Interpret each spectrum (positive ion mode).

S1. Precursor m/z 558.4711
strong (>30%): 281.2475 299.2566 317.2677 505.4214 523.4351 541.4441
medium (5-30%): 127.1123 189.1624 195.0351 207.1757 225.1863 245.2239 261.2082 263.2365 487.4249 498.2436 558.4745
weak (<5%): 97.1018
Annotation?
Tentative composition C32H64NO6+. RT 114 s.
Annotated peaks: 558.4745: C32H64NO6+ (precursor) | 541.4441: C32H61O6+ (loss of NH3) | 523.4351: C32H59O5+ (loss of H2O + NH3) | 317.2677: C18H37O4+ | 299.2566: C18H35O3+ | 281.2475: C18H33O2+ | 263.2365: C18H31O+ | 261.2082: C17H27NO+• | 225.1863: C14H25O2+ | 207.1757: C14H23O+ | 127.1123: C8H15O+ | 97.1018: C7H13+

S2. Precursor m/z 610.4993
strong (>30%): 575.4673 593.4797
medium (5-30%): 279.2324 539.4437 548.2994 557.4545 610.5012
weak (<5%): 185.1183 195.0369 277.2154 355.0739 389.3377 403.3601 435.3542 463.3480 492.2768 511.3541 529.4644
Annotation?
Likely formula C36H64O6 ([M+NH4]+, ion C36H68NO6+). RT 120 s.
Annotated peaks: 610.5012: C36H68NO6+ (precursor) | 593.4797: C36H65O6+ (loss of NH3) | 575.4673: C36H63O5+ (loss of H2O + NH3) | 557.4545: C36H61O4+ (loss of 2 H2O + NH3) | 539.4437: C36H59O3+ (loss of H9NO3) | 279.2324: C18H31O2+

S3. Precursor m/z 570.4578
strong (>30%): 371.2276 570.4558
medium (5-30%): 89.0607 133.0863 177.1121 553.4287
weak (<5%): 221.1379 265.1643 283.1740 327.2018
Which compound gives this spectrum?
Likely formula C29H60O9 ([M+NH4]+, ion C29H64NO9+). Likely class: Organooxygen compounds. RT 122 s.
Ranked candidates for C29H60O9 [M+NH4]+: CCCCCCCCCCCC(C)OCCOCCOCCOCCOCCOCCOCCOCCO (23%) | CCCCCCCCCCCCCOCCOCCOCCOCCOCCOCCOCCOCCO (6%) | CCCCCCC(CCCCCC)OCCOCCOCCOCCOCCOCCOCCOCCO (in silico) (3%) | something else (68%)
Annotated peaks: 570.4558: C29H64NO9+ (precursor) | 553.4287: C29H61O9+ (loss of NH3) | 371.2276: C16H35O9+ | 327.2018: C14H31O8+ | 177.1121: C8H17O4+ | 133.0863: C6H13O3+ | 89.0607: C4H9O2+

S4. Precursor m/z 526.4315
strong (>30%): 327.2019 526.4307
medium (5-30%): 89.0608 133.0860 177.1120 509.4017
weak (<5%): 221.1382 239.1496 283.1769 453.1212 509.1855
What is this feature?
Likely formula C27H56O8 ([M+NH4]+, ion C27H60NO8+). Likely class: Organooxygen compounds. RT 127 s.
Annotated peaks: 526.4307: C27H60NO8+ (precursor) | 327.2019: C14H31O8+

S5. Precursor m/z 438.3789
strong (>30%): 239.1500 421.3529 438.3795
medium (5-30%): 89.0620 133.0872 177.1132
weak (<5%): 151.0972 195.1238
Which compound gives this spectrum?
Likely formula C23H48O6 ([M+NH4]+, ion C23H52NO6+). Likely class: Organooxygen compounds. RT 131 s.
Ranked candidates for C23H48O6 [M+NH4]+: 2-[2-[2-[2-(2-tridecoxyethoxy)ethoxy]ethoxy]ethoxy]ethanol, CCCCCCCCCCCCCOCCOCCOCCOCCOCCO (20%) | CCCCCCCCCCCC(C)OCCOCCOCCOCCOCCO (in silico) (8%) | CC(C)CC(C)CCCC(C)CCOCCOCCOCCOCCOCCO (3%) | something else (69%)
Annotated peaks: 438.3795: C23H52NO6+ (precursor) | 421.3529: C23H49O6+ (loss of NH3) | 239.1500: C10H23O6+

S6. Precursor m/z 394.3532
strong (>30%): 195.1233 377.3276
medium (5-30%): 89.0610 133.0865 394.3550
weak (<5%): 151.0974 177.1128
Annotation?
Likely formula C21H44O5 ([M+NH4]+, ion C21H48NO5+). Likely class: Organooxygen compounds. RT 134 s.
Ranked candidates for C21H44O5 [M+NH4]+: 2-[2-[2-(2-tridecoxyethoxy)ethoxy]ethoxy]ethanol, CCCCCCCCCCCCCOCCOCCOCCOCCO (26%) | 2-[2-[2-[2-(11-methyldodecoxy)ethoxy]ethoxy]ethoxy]ethanol, CC(C)CCCCCCCCCCOCCOCCOCCOCCO (3%) | something else (71%)
Annotated peaks: 394.3550: C21H48NO5+ (precursor) | 377.3276: C21H45O5+ (loss of NH3) | 195.1233: C8H19O5+

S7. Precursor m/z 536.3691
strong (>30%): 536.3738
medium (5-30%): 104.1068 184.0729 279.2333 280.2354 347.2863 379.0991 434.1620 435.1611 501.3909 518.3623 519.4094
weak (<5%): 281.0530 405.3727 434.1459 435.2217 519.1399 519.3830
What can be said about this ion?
Level 3: LPC 19:1 | C27H54NO7P | [M+H]+. RT 134 s.
Annotated peaks: 536.3738: C27H55NO7P+ (precursor) | 518.3623: C27H53NO6P+ (loss of H2O) | 279.2333: C18H31O2+ | 184.0729: C5H15NO4P+ | 104.1068: C5H14NO+

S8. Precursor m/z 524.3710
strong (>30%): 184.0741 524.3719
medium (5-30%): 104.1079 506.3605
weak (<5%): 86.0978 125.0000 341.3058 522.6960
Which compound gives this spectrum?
Lipid: LPC 18:0 (C26H54NO7P, [M+H]+). RT 145 s.
Annotated peaks: 524.3719: C26H55NO7P+ (precursor) | 506.3605: C26H53NO6P+ (loss of H2O) | 184.0741: C5H15NO4P+ | 104.1079: C5H14NO+

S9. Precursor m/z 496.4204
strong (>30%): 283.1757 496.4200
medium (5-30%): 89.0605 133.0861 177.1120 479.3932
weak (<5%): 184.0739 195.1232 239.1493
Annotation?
Likely formula C26H54O7 ([M+NH4]+, ion C26H58NO7+). Likely class: Organooxygen compounds. RT 152 s.
Ranked candidates for C26H54O7 [M+NH4]+: 3,6,9,12,15,18-Hexaoxadotriacontan-1-ol, CCCCCCCCCCCCCCOCCOCCOCCOCCOCCOCCO (30%) | CCCCCCCCCCCCC(C)OCCOCCOCCOCCOCCOCCO (in silico) (7%) | something else (63%)
Annotated peaks: 496.4200: C26H58NO7+ (precursor) | 479.3932: C26H55O7+ (loss of NH3) | 283.1757: C12H27O7+

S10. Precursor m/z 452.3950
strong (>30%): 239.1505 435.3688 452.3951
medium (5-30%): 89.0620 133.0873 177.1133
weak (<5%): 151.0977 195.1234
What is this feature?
Likely formula C24H50O6 ([M+NH4]+, ion C24H54NO6+). Likely class: Organooxygen compounds. RT 160 s.
Ranked candidates for C24H50O6 [M+NH4]+: CCCCCCCCCCCCCCOCCOCCOCCOCCOCCO (43%) | CCCCCCCCCCCCC(C)OCCOCCOCCOCCOCCO (in silico) (5%) | something else (52%)
Annotated peaks: 452.3951: C24H54NO6+ (precursor) | 435.3688: C24H51O6+ (loss of NH3) | 239.1505: C10H23O6+

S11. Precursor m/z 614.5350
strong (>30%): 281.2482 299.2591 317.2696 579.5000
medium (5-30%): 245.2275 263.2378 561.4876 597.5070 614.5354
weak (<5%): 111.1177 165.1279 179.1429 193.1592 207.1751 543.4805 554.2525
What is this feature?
Likely formula C36H68O6 ([M+NH4]+, ion C36H72NO6+). RT 176 s.
Annotated peaks: 614.5354: C36H72NO6+ (precursor) | 597.5070: C36H69O6+ (loss of NH3) | 579.5000: C36H67O5+ (loss of H2O + NH3) | 561.4876: C36H65O4+ (loss of 2 H2O + NH3) | 317.2696: C18H37O4+ | 299.2591: C18H35O3+ | 281.2482: C18H33O2+ | 263.2378: C18H31O+ | 245.2275: C18H29+

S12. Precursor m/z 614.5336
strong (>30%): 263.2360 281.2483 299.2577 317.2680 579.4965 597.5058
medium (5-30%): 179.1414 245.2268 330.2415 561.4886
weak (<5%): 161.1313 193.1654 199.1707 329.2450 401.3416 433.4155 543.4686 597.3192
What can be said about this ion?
Likely formula C36H68O6 ([M+NH4]+, ion C36H72NO6+). RT 199 s.
Annotated peaks: 597.5058: C36H69O6+ (loss of NH3) | 579.4965: C36H67O5+ (loss of H2O + NH3) | 561.4886: C36H65O4+ (loss of 2 H2O + NH3) | 330.2415: C21H32NO2+ | 317.2680: C18H37O4+ | 299.2577: C18H35O3+ | 281.2483: C18H33O2+ | 263.2360: C18H31O+ | 245.2268: C18H29+

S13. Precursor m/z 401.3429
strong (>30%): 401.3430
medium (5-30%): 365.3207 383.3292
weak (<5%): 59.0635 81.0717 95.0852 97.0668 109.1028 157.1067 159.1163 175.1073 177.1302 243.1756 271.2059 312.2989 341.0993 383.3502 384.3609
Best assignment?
Composition C27H45O2+; not identified further. Likely class: Steroids and steroid derivatives. RT 231 s.
Ranked candidates for C27H44O2 [M+H]+: alfacalcidol, C=C1C(=CC=C2CCCC3(C)C2CCC3C(C)CCCC(C)C)CC(O)CC1O (27%) | cholesta-5,7-dien-3beta,25-diol, CC(CCCC(C)(C)O)C1CCC2C3=CC=C4CC(O)CCC4(C)C3CCC21C (4%) | 7-alpha-hydroxy-4-cholesten-3-one, CC(C)CCCC(C)C1CCC2C3C(O)CC4=CC(=O)CCC4(C)C3CCC12C (3%) | something else (66%)
Annotated peaks: 401.3430: C27H45O2+ (precursor) | 383.3292: C27H43O+ (loss of H2O) | 365.3207: C27H41+ (loss of 2 H2O) | 271.2059: C19H27O+ | 243.1756: C17H23O+ | 159.1163: C12H15+ | 95.0852: C7H11+

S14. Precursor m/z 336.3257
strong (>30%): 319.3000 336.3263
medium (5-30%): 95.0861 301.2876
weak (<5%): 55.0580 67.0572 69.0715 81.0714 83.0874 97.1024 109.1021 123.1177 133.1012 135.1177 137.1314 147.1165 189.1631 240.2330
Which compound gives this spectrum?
Composition C22H42NO+; not identified further. RT 239 s.
Annotated peaks: 336.3263: C22H42NO+ (precursor) | 319.3000: C22H39O+ (loss of NH3) | 301.2876: C22H37+ (loss of H2O + NH3) | 240.2330: C15H30NO+ (loss of C7H12) | 147.1165: C11H15+ | 135.1177: C10H15+ | 133.1012: C10H13+ | 123.1177: C9H15+ | 109.1021: C8H13+ | 97.1024: C7H13+ | 95.0861: C7H11+

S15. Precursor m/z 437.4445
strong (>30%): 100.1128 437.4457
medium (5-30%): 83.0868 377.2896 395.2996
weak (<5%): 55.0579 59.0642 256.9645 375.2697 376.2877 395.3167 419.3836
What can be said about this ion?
Likely formula C28H56N2O ([M+H]+, ion C28H57N2O+). RT 275 s.
Annotated peaks: 437.4457: C28H57N2O+ (precursor) | 100.1128: C6H14N+

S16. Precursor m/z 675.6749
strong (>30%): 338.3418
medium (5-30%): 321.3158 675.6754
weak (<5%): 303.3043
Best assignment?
Composition C44H87N2O2+; not identified further. Likely class: Fatty Acyls. RT 276 s.
Annotated peaks: 675.6754: C44H87N2O2+ (precursor) | 338.3418: C22H44NO+ | 321.3158: C22H41O+ | 303.3043: C22H39+

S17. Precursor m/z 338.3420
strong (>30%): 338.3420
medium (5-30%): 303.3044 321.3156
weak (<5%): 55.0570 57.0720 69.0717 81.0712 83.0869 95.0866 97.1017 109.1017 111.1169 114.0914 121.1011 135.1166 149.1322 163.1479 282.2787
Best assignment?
Composition C22H44NO+; not identified further. Likely class: Fatty Acyls. RT 277 s.
Annotated peaks: 338.3420: C22H44NO+ (precursor) | 321.3156: C22H41O+ (loss of NH3) | 303.3044: C22H39+ (loss of H2O + NH3) | 282.2787: C18H36NO+ (loss of C4H8) | 163.1479: C12H19+ | 149.1322: C11H17+ | 135.1166: C10H15+ | 121.1011: C9H13+ | 114.0914: C6H12NO+ | 111.1169: C8H15+ | 109.1017: C8H13+ | 97.1017: C7H13+ | 95.0866: C7H11+

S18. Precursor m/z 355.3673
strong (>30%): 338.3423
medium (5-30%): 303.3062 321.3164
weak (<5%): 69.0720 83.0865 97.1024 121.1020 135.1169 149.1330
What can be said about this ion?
Tentative composition C22H47N2O+. RT 278 s.
Annotated peaks: 338.3423: C22H44NO+ (loss of NH3)

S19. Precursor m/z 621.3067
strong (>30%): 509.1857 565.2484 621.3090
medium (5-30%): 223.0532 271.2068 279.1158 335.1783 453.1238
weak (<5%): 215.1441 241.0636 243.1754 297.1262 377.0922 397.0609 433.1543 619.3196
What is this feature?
Likely formula C33H50O7P2 ([M+H]+, ion C33H51O7P2+). Likely class: Benzene and substituted derivatives. RT 286 s.
Ranked candidates for C33H50O7P2 [M+H]+: CC(C)(C)c1ccc(OP2OCC3(CO2)COP(=O)(Oc2ccc(C(C)(C)C)cc2C(C)(C)C)OC3)c(C(C)(C)C)c1 (30%) | CC(C)(C)c1ccc(OP2(=O)OCC3(CO2)COP(=O)(c2ccc(C(C)(C)C)cc2C(C)(C)C)OC3)c(C(C)(C)C)c1 (in silico) (4%) | something else (66%)
Annotated peaks: 621.3090: C33H51O7P2+ (precursor) | 565.2484: C29H43O7P2+ (loss of C4H8) | 509.1857: C25H35O7P2+ | 453.1238: C21H27O7P2+ | 433.1543: C19H31O7P2+ | 397.0609: C17H19O7P2+ | 271.2068: C19H27O+ | 215.1441: C15H19O+

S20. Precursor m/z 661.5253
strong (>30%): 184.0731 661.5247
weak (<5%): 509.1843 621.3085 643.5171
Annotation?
sphingomyelin; SM 31:1;O2; C36H73N2O6P; [M+H]+. RT 293 s.
Annotated peaks: 661.5247: C36H74N2O6P+ (precursor) | 184.0731: C5H15NO4P+

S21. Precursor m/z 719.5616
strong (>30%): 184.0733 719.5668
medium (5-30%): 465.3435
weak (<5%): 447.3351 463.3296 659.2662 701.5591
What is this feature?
Likely formula C39H79N2O7P ([M+H]+, ion C39H80N2O7P+). RT 297 s.
Annotated peaks: 719.5668: C39H80N2O7P+ (precursor) | 701.5591: C39H78N2O6P+ (loss of H2O) | 465.3435: C23H50N2O5P+ | 184.0733: C5H15NO4P+

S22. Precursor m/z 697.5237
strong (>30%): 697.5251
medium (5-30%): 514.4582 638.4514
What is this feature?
Lipid SM 32:1;O2 (C37H75N2O6P, [M+Na]+); chains and positions are not fixed. RT 315 s.
Annotated peaks: 697.5251: C37H75N2NaO6P+ (precursor) | 638.4514: C34H66NNaO6P+ (loss of C3H9N) | 514.4582: C32H61NNaO2+

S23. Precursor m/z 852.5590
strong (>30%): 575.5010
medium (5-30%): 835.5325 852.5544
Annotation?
Likely formula C43H79O13P ([M+NH4]+, ion C43H83NO13P+). Likely class: Glycerophospholipids. RT 317 s.
Annotated peaks: 852.5544: C43H83NO13P+ (precursor) | 835.5325: C43H80O13P+ (loss of NH3) | 575.5010: C37H67O4+

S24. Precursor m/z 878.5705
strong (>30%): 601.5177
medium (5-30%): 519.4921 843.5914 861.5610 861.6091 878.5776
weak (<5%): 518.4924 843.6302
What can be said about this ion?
PI 36:3, C45H81O13P, [M+NH4]+; phosphatidylinositol by its class-specific fragments. Only the total of carbons and double bonds is known. RT 323 s.
Annotated peaks: 878.5776: C45H85NO13P+ (precursor) | 601.5177: C39H69O4+ | 519.4921: C31H68O3P+

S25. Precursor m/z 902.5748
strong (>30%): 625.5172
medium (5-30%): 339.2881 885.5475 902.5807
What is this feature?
Level 3: PI 38:5 | C47H81O13P | [M+NH4]+. RT 323 s.
Annotated peaks: 902.5807: C47H85NO13P+ (precursor) | 885.5475: C47H82O13P+ (loss of NH3) | 339.2881: C21H39O3+

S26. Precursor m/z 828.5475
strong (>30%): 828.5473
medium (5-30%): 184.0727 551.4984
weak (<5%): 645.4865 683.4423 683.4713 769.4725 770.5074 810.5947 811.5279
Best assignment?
Lipid: PC 40:9 (C48H78NO8P, [M+H]+). Sum composition; the individual chains are not resolved. RT 334 s.
Annotated peaks: 828.5473: C48H79NO8P+ (precursor) | 811.5279: C48H76O8P+ (loss of NH3) | 683.4713: C45H63O5+ | 683.4423: C41H64O6P+ | 184.0727: C5H15NO4P+

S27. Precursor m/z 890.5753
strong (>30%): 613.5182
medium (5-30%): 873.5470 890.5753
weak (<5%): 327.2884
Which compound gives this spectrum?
Likely formula C46H81O13P ([M+NH4]+, ion C46H85NO13P+). Likely class: Glycerophospholipids. RT 336 s.
Annotated peaks: 890.5753: C46H85NO13P+ (precursor) | 873.5470: C46H82O13P+ (loss of NH3) | 613.5182: C40H69O4+ | 327.2884: C20H39O3+

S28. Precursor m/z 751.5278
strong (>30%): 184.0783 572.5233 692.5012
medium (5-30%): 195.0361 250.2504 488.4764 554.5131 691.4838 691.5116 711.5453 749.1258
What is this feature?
No annotation. RT 340 s.

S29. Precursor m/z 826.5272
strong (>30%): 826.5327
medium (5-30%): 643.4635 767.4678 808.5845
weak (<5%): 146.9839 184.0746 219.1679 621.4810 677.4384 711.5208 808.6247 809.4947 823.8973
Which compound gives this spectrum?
Likely formula C46H78NO8P ([M+Na]+, ion C46H78NNaO8P+). Likely class: Glycerophospholipids. RT 341 s.
Annotated peaks: 826.5327: C46H78NNaO8P+ (precursor) | 767.4678: C43H69NaO8P+ (loss of C3H9N) | 146.9839: C4H4O4P+

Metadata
Organism or sample type: Homo sapiens
Clinical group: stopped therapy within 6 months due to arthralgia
Method: positive mode
Treatment: before aromatase inhibitor therapy
Material: serum
Time: baseline
Dataset: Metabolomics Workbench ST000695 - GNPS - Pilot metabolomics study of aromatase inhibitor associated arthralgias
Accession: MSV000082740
